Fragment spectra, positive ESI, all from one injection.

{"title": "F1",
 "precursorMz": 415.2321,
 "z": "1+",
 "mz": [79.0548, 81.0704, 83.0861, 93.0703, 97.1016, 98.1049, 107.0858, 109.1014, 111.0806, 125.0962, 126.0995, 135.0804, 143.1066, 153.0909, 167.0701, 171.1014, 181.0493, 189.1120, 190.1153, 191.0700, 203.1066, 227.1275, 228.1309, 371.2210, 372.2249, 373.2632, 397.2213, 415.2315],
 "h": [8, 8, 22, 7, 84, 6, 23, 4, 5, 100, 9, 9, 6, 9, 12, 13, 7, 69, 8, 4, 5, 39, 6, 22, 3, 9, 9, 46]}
Composition C21H35O8+; not identified further. Observed at 4.0 min.
Peak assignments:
  79.0548: C6H7+
  81.0704: C6H9+
  83.0861: C6H11+
  93.0703: C7H9+
  97.1016: C7H13+
  107.0858: C8H11+
  111.0806: C7H11O+
  125.0962: C8H13O+
  135.0804: C9H11O+
  143.1066: C8H15O2+
  153.0909: C9H13O2+
  167.0701: C9H11O3+
  171.1014: C9H15O3+
  181.0493: C9H9O4+
  189.1120: C9H17O4+
  203.1066: C13H15O2+
  227.1275: C12H19O4+
  397.2213: C21H33O7+
  415.2315: C21H35O8+ precursor

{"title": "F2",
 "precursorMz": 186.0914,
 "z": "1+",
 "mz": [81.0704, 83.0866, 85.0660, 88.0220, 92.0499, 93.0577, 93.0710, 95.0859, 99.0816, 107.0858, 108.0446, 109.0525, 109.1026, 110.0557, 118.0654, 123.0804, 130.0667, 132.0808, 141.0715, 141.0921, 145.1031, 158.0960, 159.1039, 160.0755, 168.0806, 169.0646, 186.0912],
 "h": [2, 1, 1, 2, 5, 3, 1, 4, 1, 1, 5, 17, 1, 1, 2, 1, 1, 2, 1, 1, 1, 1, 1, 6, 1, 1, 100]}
C12H12NO+; most likely C12H11NO as [M+H]+. No structure assigned. Observed at 4.0 min.
Structure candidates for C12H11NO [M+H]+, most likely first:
  4-Hydroxydiphenylamine, Oc1ccc(Nc2ccccc2)cc1 (0.43)
  other (0.57)
Peak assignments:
  81.0704: C6H9+
  92.0499: C6H6N+
  93.0577: C6H7N+•
  108.0446: C6H6NO+
  109.0525: C6H7NO+•
  118.0654: C8H8N+
  132.0808: C9H10N+
  158.0960: C11H12N+
  160.0755: C10H10NO+
  168.0806: C12H10N+
  169.0646: C12H9O+
  186.0912: C12H12NO+ precursor

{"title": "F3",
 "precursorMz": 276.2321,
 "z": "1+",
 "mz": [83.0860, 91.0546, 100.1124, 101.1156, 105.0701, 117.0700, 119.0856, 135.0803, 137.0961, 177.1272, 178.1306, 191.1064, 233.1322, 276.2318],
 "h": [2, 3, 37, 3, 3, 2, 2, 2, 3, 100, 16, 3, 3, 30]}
Composition C18H30NO+; not identified further. Observed at 4.0 min.
Peak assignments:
  100.1124: C6H14N+
  177.1272: C12H17O+
  276.2318: C18H30NO+ precursor

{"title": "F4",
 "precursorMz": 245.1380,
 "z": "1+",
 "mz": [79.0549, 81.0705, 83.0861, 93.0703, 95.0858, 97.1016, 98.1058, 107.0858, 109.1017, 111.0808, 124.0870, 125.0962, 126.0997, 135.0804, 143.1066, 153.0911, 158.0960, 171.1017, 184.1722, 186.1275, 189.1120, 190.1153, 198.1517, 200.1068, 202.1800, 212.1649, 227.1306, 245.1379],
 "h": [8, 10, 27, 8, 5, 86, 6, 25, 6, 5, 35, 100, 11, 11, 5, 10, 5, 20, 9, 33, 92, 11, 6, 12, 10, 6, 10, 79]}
Composition C12H21O5+; not identified further. Observed at 4.0 min.
Peak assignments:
  79.0549: C6H7+
  81.0705: C6H9+
  83.0861: C6H11+
  93.0703: C7H9+
  95.0858: C7H11+
  97.1016: C7H13+
  107.0858: C8H11+
  109.1017: C8H13+
  111.0808: C7H11O+
  125.0962: C8H13O+
  135.0804: C9H11O+
  143.1066: C8H15O2+
  153.0911: C9H13O2+
  171.1017: C9H15O3+
  189.1120: C9H17O4+
  245.1379: C12H21O5+ precursor

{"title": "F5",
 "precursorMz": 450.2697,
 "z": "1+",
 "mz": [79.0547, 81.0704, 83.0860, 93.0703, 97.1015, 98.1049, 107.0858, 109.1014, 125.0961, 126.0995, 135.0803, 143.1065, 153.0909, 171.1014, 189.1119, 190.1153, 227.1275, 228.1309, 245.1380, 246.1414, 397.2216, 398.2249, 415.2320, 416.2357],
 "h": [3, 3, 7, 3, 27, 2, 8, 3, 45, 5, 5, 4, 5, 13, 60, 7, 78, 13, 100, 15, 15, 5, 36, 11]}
Ion formula probably C21H40NO9+. Observed at 4.0 min.
Peak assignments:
  83.0860: C6H11+
  97.1015: C7H13+
  107.0858: C8H11+
  125.0961: C8H13O+
  135.0803: C9H11O+
  153.0909: C9H13O2+
  171.1014: C9H15O3+
  189.1119: C9H17O4+
  227.1275: C12H19O4+
  245.1380: C12H21O5+
  397.2216: C21H33O7+
  415.2320: C21H35O8+

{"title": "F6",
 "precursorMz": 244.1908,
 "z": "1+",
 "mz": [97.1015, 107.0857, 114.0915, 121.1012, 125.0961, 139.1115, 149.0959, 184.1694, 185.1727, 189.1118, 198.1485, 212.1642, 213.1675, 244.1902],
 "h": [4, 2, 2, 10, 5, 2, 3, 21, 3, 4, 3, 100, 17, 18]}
C13H26NO3+; most likely C13H25NO3 as [M+H]+. No structure assigned. Observed at 4.0 min.
Structure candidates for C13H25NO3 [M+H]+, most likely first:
  methyl 10-(dimethylamino)-10-oxodecanoate, COC(=O)CCCCCCCCC(=O)N(C)C (0.24)
  CN(C)C(=O)CCCCCCCCCC(=O)O (in silico) (0.03)
  other (0.73)
Peak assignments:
  97.1015: C7H13+
  121.1012: C9H13+
  125.0961: C8H13O+
  184.1694: C11H22NO+
  212.1642: C12H22NO2+
  244.1902: C13H26NO3+ precursor

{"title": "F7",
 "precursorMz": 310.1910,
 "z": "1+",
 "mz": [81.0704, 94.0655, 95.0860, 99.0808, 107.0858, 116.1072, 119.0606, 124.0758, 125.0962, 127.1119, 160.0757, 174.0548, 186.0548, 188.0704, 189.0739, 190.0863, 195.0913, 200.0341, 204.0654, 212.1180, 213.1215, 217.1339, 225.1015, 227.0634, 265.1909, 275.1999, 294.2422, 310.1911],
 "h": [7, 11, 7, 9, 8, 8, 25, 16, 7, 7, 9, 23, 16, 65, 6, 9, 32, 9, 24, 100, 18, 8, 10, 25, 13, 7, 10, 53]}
C19H24N3O+; most likely C19H23N3O as [M+H]+. No structure assigned. Likely class: Benzene and substituted derivatives. Observed at 4.0 min.
Structure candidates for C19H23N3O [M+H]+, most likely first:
  N-(N,N'-diphenylcarbamimidoyl)hexanamide, CCCCCC(=O)NC(=Nc1ccccc1)Nc1ccccc1 (0.10)
  other (0.90)
Peak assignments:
  81.0704: C6H9+
  94.0655: C6H8N+
  95.0860: C7H11+
  99.0808: C6H11O+
  107.0858: C8H11+
  116.1072: C6H14NO+
  119.0606: C7H7N2+
  124.0758: C7H10NO+
  125.0962: C8H13O+
  127.1119: C8H15O+
  160.0757: C10H10NO+
  195.0913: C13H11N2+
  212.1180: C13H14N3+
  217.1339: C13H17N2O+
  225.1015: C14H13N2O+
  310.1911: C19H24N3O+ precursor

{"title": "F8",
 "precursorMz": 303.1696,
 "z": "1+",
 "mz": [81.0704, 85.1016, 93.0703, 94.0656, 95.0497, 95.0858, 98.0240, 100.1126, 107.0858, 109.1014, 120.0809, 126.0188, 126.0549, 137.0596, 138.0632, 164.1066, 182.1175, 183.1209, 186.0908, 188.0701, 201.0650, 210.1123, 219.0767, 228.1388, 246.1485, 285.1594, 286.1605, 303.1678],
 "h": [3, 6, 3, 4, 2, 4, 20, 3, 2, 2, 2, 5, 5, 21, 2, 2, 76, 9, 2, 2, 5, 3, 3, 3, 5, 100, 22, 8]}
Ion formula probably C17H23N2O3+. Observed at 4.0 min.
Peak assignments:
  85.1016: C6H13+
  94.0656: C6H8N+
  98.0240: C4H4NO2+
  126.0188: C5H4NO3+
  126.0549: C6H8NO2+
  137.0596: C8H9O2+
  182.1175: C10H16NO2+
  201.0650: C11H9N2O2+
  246.1485: C15H20NO2+
  285.1594: C17H21N2O2+
  303.1678: C17H23N2O3+ precursor

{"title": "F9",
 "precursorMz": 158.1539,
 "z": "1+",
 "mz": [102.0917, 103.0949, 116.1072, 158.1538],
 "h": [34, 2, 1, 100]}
C9H20NO+; most likely C9H19NO as [M+H]+. No structure assigned. Observed at 4.1 min.
Structure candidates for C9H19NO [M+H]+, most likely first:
  N-(2-methylpropyl)pentanamide, CCCCC(=O)NCC(C)C (0.06)
  N,N-dibutylformamide, CCCCN(C=O)CCCC (0.03)
  3-methyl-N-(2-methylpropyl)butanamide, CC(C)CNC(=O)CC(C)C (0.03)
  other (0.88)
Peak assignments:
  102.0917: C5H12NO+
  158.1538: C9H20NO+ precursor

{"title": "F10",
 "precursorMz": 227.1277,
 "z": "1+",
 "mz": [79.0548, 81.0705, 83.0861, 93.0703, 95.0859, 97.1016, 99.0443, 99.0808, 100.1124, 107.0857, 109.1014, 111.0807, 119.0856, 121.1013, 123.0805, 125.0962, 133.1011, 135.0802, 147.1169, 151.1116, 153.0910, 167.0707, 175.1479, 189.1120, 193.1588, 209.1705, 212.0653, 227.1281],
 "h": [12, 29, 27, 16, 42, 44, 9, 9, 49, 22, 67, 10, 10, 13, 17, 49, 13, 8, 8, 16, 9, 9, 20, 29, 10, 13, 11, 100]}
Composition C12H19O4+; not identified further. May be an in-source fragment. Observed at 4.1 min.
Peak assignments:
  79.0548: C6H7+
  81.0705: C6H9+
  83.0861: C6H11+
  93.0703: C7H9+
  95.0859: C7H11+
  97.1016: C7H13+
  99.0443: C5H7O2+
  99.0808: C6H11O+
  107.0857: C8H11+
  109.1014: C8H13+
  111.0807: C7H11O+
  119.0856: C9H11+
  121.1013: C9H13+
  123.0805: C8H11O+
  125.0962: C8H13O+
  133.1011: C10H13+
  135.0802: C9H11O+
  147.1169: C11H15+
  151.1116: C10H15O+
  153.0910: C9H13O2+
  167.0707: C9H11O3+
  189.1120: C9H17O4+
  227.1281: C12H19O4+ precursor

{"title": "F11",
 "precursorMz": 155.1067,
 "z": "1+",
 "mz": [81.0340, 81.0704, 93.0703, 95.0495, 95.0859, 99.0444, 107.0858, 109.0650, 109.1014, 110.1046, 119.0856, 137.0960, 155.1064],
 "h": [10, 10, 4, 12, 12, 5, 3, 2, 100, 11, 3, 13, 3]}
Composition C9H15O2+; not identified further. May be an in-source fragment. Observed at 4.1 min.
Peak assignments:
  81.0340: C5H5O+
  81.0704: C6H9+
  95.0495: C6H7O+
  95.0859: C7H11+
  99.0444: C5H7O2+
  109.1014: C8H13+
  137.0960: C9H13O+
  155.1064: C9H15O2+ precursor

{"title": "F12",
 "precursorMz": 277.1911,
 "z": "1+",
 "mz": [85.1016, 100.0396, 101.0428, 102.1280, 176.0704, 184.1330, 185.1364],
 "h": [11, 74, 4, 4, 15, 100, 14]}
C16H25N2O2+; most likely C16H24N2O2 as [M+H]+. No structure assigned. Likely class: Benzene and substituted derivatives. Observed at 4.1 min.
Structure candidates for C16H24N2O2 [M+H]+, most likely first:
  N-hexyl-N'-phenylbutanediamide, CCCCCCNC(=O)CCC(=O)Nc1ccccc1 (0.33)
  other (0.67)
Peak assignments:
  85.1016: C6H13+
  100.0396: C4H6NO2+
  176.0704: C10H10NO2+
  184.1330: C10H18NO2+

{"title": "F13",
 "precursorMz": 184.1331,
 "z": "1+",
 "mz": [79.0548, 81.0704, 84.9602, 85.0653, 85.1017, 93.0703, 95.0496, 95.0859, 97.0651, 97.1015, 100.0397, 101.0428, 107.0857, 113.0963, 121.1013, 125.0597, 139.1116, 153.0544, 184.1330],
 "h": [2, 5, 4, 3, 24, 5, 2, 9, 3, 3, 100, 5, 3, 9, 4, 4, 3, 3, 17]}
C10H18NO2+; most likely C10H17NO2 as [M+H]+. No structure assigned. Observed at 4.1 min.
Peak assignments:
  81.0704: C6H9+
  85.1017: C6H13+
  93.0703: C7H9+
  95.0859: C7H11+
  100.0397: C4H6NO2+
  113.0963: C7H13O+
  184.1330: C10H18NO2+ precursor

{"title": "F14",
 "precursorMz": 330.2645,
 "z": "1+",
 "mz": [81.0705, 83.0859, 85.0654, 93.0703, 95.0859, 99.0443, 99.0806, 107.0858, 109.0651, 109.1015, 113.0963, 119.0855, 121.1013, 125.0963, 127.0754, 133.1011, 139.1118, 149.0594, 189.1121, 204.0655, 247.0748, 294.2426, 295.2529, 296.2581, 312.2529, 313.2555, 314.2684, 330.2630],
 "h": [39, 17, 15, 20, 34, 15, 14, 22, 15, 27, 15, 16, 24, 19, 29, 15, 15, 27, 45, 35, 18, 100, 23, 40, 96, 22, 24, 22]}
Composition C18H36NO4+; not identified further. Observed at 4.1 min.
Peak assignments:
  81.0705: C6H9+
  83.0859: C6H11+
  85.0654: C5H9O+
  93.0703: C7H9+
  95.0859: C7H11+
  99.0443: C5H7O2+
  99.0806: C6H11O+
  107.0858: C8H11+
  109.0651: C7H9O+
  109.1015: C8H13+
  113.0963: C7H13O+
  119.0855: C9H11+
  121.1013: C9H13+
  125.0963: C8H13O+
  127.0754: C7H11O2+
  133.1011: C10H13+
  139.1118: C9H15O+
  149.0594: C9H9O2+
  189.1121: C9H17O4+
  294.2426: C18H32NO2+
  312.2529: C18H34NO3+
  330.2630: C18H36NO4+ precursor

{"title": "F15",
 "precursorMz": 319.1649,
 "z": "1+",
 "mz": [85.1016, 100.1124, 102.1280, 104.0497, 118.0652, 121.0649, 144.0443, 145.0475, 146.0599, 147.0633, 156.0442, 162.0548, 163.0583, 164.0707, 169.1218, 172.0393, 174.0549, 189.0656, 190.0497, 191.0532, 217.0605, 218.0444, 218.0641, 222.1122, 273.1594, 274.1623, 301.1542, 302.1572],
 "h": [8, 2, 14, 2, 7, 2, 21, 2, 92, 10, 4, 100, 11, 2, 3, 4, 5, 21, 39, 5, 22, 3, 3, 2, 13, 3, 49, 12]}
C17H23N2O4+; most likely C17H22N2O4 as [M+H]+. No structure assigned. Observed at 4.1 min.
Peak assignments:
  85.1016: C6H13+
  102.1280: C6H16N+
  118.0652: C8H8N+
  144.0443: C9H6NO+
  146.0599: C9H8NO+
  162.0548: C9H8NO2+
  172.0393: C10H6NO2+
  174.0549: C10H8NO2+
  189.0656: C10H9N2O2+
  190.0497: C10H8NO3+
  217.0605: C11H9N2O3+
  273.1594: C16H21N2O2+
  301.1542: C17H21N2O3+

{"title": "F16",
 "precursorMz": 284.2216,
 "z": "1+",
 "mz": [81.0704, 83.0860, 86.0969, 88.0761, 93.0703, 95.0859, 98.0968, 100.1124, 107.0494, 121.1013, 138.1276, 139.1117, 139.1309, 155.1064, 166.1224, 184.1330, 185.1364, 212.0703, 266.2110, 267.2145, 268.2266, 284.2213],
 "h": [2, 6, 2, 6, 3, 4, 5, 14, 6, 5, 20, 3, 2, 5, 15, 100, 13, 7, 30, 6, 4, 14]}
C16H30NO3+; most likely C16H29NO3 as [M+H]+. No structure assigned. Likely class: Fatty Acyls. Observed at 4.1 min.
Structure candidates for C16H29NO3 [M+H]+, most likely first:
  O=C(O)CCCCCCCCC(=O)NC1CCCCC1 (in silico) (0.19)
  other (0.81)
Peak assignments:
  83.0860: C6H11+
  88.0761: C4H10NO+
  98.0968: C6H12N+
  100.1124: C6H14N+
  107.0494: C7H7O+
  121.1013: C9H13+
  138.1276: C9H16N+
  155.1064: C9H15O2+
  166.1224: C10H16NO+
  184.1330: C10H18NO2+
  266.2110: C16H28NO2+
  284.2213: C16H30NO3+ precursor

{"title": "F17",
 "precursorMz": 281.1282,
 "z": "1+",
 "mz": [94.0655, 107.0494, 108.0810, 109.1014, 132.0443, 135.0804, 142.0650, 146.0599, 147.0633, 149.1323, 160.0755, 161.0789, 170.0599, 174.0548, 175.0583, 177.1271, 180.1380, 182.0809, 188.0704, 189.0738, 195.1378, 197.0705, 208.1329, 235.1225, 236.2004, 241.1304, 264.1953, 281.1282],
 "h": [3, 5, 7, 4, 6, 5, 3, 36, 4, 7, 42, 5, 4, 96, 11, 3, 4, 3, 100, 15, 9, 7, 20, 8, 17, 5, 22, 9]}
C17H17N2O2+; most likely C17H16N2O2 as [M+H]+. No structure assigned. Observed at 4.2 min.
Peak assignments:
  107.0494: C7H7O+
  108.0810: C7H10N+
  132.0443: C8H6NO+
  135.0804: C9H11O+
  146.0599: C9H8NO+
  160.0755: C10H10NO+
  174.0548: C10H8NO2+
  188.0704: C11H10NO2+
  197.0705: C12H9N2O+
  235.1225: C16H15N2+
  281.1282: C17H17N2O2+ precursor

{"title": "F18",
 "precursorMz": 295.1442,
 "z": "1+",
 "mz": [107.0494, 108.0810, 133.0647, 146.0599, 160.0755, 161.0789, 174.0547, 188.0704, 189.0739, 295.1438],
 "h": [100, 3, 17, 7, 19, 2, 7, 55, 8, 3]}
C18H19N2O2+; most likely C18H18N2O2 as [M+H]+. No structure assigned. Observed at 4.2 min.
Peak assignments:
  107.0494: C7H7O+
  133.0647: C9H9O+
  146.0599: C9H8NO+
  160.0755: C10H10NO+
  174.0547: C10H8NO2+
  188.0704: C11H10NO2+
  295.1438: C18H19N2O2+ precursor

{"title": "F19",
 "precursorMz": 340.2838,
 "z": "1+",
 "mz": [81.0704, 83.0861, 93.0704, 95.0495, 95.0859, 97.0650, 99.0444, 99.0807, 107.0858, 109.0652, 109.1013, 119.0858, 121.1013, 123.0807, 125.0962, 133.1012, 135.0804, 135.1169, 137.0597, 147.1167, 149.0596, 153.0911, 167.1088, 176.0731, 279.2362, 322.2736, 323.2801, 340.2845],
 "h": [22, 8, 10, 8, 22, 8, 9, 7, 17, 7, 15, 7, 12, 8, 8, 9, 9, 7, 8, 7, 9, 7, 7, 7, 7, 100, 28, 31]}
Composition C20H38NO3+; not identified further. Observed at 4.2 min.
Peak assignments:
  81.0704: C6H9+
  83.0861: C6H11+
  93.0704: C7H9+
  95.0495: C6H7O+
  95.0859: C7H11+
  97.0650: C6H9O+
  99.0444: C5H7O2+
  99.0807: C6H11O+
  107.0858: C8H11+
  109.0652: C7H9O+
  109.1013: C8H13+
  119.0858: C9H11+
  121.1013: C9H13+
  123.0807: C8H11O+
  125.0962: C8H13O+
  133.1012: C10H13+
  135.0804: C9H11O+
  135.1169: C10H15+
  137.0597: C8H9O2+
  147.1167: C11H15+
  149.0596: C9H9O2+
  153.0911: C9H13O2+
  322.2736: C20H36NO2+
  340.2845: C20H38NO3+ precursor

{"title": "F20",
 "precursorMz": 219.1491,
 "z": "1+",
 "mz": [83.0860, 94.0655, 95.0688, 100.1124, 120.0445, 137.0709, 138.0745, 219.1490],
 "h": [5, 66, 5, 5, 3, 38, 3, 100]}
Composition C13H19N2O+; not identified further. Likely class: Benzene and substituted derivatives. Observed at 4.2 min.
Peak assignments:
  83.0860: C6H11+
  94.0655: C6H8N+
  100.1124: C6H14N+
  120.0445: C7H6NO+
  137.0709: C7H9N2O+
  219.1490: C13H19N2O+ precursor

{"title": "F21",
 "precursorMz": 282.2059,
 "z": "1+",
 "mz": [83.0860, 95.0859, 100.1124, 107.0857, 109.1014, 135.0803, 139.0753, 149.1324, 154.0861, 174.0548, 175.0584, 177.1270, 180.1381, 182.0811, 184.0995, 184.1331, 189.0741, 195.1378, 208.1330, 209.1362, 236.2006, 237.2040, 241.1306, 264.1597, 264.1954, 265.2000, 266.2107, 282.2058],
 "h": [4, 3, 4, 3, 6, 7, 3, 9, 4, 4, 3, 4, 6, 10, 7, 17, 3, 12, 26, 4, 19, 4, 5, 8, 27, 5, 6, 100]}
C16H28NO3+; most likely C16H27NO3 as [M+H]+. No structure assigned. Observed at 4.2 min.
Peak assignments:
  83.0860: C6H11+
  95.0859: C7H11+
  100.1124: C6H14N+
  107.0857: C8H11+
  109.1014: C8H13+
  135.0803: C9H11O+
  139.0753: C8H11O2+
  149.1324: C11H17+
  154.0861: C8H12NO2+
  177.1270: C12H17O+
  180.1381: C11H18NO+
  182.0811: C9H12NO3+
  184.1331: C10H18NO2+
  195.1378: C12H19O2+
  208.1330: C12H18NO2+
  236.2006: C15H26NO+
  264.1954: C16H26NO2+
  282.2058: C16H28NO3+ precursor

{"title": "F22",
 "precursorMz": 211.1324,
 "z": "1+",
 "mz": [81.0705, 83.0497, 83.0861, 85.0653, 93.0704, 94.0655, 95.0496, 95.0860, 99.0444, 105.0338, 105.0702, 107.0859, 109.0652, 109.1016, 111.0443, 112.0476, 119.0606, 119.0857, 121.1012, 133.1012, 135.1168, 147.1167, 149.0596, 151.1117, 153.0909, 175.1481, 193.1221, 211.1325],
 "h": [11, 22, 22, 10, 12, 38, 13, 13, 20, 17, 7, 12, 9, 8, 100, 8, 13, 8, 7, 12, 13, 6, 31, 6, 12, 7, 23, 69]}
C12H19O3+; most likely C12H18O3 as [M+H]+. No structure assigned. Observed at 4.2 min.
Peak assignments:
  81.0705: C6H9+
  83.0497: C5H7O+
  83.0861: C6H11+
  85.0653: C5H9O+
  93.0704: C7H9+
  95.0496: C6H7O+
  95.0860: C7H11+
  99.0444: C5H7O2+
  105.0338: C7H5O+
  105.0702: C8H9+
  107.0859: C8H11+
  109.0652: C7H9O+
  109.1016: C8H13+
  111.0443: C6H7O2+
  119.0857: C9H11+
  121.1012: C9H13+
  133.1012: C10H13+
  135.1168: C10H15+
  147.1167: C11H15+
  149.0596: C9H9O2+
  151.1117: C10H15O+
  153.0909: C9H13O2+
  193.1221: C12H17O2+
  211.1325: C12H19O3+ precursor

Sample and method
Study organism: Bike
Mass spectrometer: Q Exactive
Study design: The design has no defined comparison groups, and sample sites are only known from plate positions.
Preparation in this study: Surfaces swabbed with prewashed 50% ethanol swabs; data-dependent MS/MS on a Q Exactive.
Extract: 50% ethanol swab
Setting: bike and helmet surfaces
Material: swab of bike, helmet or lock surface
Dataset: Wide MS Course Human Habitat Group 1
MassIVE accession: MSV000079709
